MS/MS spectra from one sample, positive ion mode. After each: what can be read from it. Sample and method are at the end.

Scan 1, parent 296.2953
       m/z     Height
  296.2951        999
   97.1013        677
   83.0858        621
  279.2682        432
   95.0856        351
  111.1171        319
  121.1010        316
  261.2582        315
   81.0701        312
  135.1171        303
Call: Fragment formulas: 279.2682 C19H35O+, 121.1010 C9H13+, 111.1171 C8H15+, 97.1013 C7H13+, 95.0856 C7H11+, 83.0858 C6H11+. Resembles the [M+H]+ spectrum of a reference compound (NCCCCCCCCCCCCCCCC(=O)C1CCCCC1, m/z 338.3417); the precursor differs by -C3H6. (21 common, 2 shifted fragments) Formula C19H37NO, [M+H]+. Probably C3H6 fewer (shorter chain); the site is not known. The formula is firmer than the structure. RT = 451 s

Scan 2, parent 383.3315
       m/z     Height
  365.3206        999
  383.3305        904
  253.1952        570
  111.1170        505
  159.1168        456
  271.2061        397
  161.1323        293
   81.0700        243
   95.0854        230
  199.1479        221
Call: Ion formula C27H43O+; adduct and structure open. Likely class: Steroids and steroid derivatives. (p = 1.00). RT = 452 s

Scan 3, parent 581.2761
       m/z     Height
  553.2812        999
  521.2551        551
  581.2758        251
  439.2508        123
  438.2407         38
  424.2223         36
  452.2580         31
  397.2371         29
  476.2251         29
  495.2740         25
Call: Fragments: 553.2812 C33H37N4O4+, 521.2551 C32H33N4O3+, 439.2508 C28H31N4O+. Ion formula C34H37N4O5+; adduct and structure open. Likely class: Tetrapyrroles and derivatives. (p = 0.93). RT = 455 s

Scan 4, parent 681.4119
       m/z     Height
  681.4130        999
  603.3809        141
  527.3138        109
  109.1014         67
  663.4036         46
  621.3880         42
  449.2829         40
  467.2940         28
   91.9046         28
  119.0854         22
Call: Main product ions: 663.4036 C42H56NaO5+, 603.3809 C40H52NaO3+, 527.3138 C33H44NaO4+, 119.0854 C9H11+, 109.1014 C8H13+. C42H58NaO6+; most likely C42H58O6 as [M+Na]+. No structure assigned. Likely class: Prenol lipids. (p = 0.96). RT = 459 s.
Structure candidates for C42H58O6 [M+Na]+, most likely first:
Fucoxanthin, CC(=O)OC1CC(C)(C)C(=C=CC(C)=CC=CC(C)=CC=CC=C(C)C=CC=C(C)C(=O)CC23OC2(C)CC(O)CC3(C)C)C(C)(O)C1 (30%)
not listed (70%)

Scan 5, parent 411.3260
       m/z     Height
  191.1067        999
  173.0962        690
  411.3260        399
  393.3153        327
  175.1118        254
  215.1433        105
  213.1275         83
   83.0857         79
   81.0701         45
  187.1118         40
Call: Main product ions: 393.3153 C28H41O+, 191.1067 C12H15O2+, 175.1118 C12H15O+, 173.0962 C12H13O+. Ion formula C28H43O2+; adduct and structure open. Likely class: Steroids and steroid derivatives. (p = 1.00). RT = 459 s

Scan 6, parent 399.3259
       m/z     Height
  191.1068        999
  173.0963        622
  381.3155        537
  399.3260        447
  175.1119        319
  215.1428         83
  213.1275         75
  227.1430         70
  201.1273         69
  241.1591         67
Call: Peaks explained: 191.1068 C12H15O2+, 173.0963 C12H13O+. C27H43O2+; most likely C27H42O2 as [M+H]+. No structure assigned. Likely class: Steroids and steroid derivatives. (p = 0.91). RT = 460 s.
Structure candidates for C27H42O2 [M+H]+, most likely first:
CC(C)CCCC(C)C1CCC2C3=C(CCC21C)C1(C)CCC(O)CC1=CC3=O (44%)
CC1=C(C=CC2=CCCC3(C)C2CCC3C(C)CCCC(C)C)CC(O)CC1=O (6%)
not listed (50%)

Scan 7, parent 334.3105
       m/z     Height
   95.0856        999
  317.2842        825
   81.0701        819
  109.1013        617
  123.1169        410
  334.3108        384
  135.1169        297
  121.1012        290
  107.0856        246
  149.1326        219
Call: Ion formula C22H40NO+; adduct and structure open. (p = 1.00). RT = 460 s

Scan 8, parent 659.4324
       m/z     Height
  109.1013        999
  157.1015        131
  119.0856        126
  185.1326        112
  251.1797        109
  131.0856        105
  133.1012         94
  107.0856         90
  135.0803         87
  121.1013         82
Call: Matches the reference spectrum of Fucoxanthin. Formula C42H58O6, ion [M+H]+, structure CC(C=CC=C(C)C=C=C1C(C)(C)CC(OC(C)=O)CC1(C)O)=CC=CC=C(C)C=CC=C(C)C(=O)CC12OC1(C)CC(O)CC2(C)C. Class: Lipids and lipid-like molecules / Prenol lipids. RT = 461 s

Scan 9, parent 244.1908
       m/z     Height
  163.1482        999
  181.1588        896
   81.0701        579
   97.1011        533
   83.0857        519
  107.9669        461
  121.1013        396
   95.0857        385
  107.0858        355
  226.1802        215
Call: Ion formula C13H26NO3+; adduct and structure open. Likely class: Fatty Acyls. (p = 1.00). RT = 461 s

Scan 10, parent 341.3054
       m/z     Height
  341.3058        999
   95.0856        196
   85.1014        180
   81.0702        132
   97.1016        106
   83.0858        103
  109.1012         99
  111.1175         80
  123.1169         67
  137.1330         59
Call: Ion formula C21H41O3+; adduct and structure open. Likely class: Glycerolipids. (p = 1.00). RT = 463 s

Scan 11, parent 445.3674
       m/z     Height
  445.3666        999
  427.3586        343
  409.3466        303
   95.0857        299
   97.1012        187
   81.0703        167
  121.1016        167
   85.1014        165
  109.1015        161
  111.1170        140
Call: Peaks explained: 427.3586 C29H47O2+, 409.3466 C29H45O+, 95.0857 C7H11+. C29H49O3+; most likely C29H48O3 as [M+H]+. No structure assigned. Likely class: Steroids and steroid derivatives. (p = 0.90). RT = 470 s

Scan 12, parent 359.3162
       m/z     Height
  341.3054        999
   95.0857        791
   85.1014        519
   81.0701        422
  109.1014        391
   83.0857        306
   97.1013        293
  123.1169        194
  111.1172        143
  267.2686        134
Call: Fragments: 341.3054 C21H41O3+, 95.0857 C7H11+, 85.1014 C6H13+. Level 3: C21H42O4 | [M+H]+ | MG 18:0 or isomer. (monoacylglycerol). RT = 472 s

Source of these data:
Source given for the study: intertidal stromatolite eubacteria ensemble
Instrument: Q Exactive
Preparation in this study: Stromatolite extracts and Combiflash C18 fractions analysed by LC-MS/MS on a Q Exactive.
Setting: intertidal pool
Dataset: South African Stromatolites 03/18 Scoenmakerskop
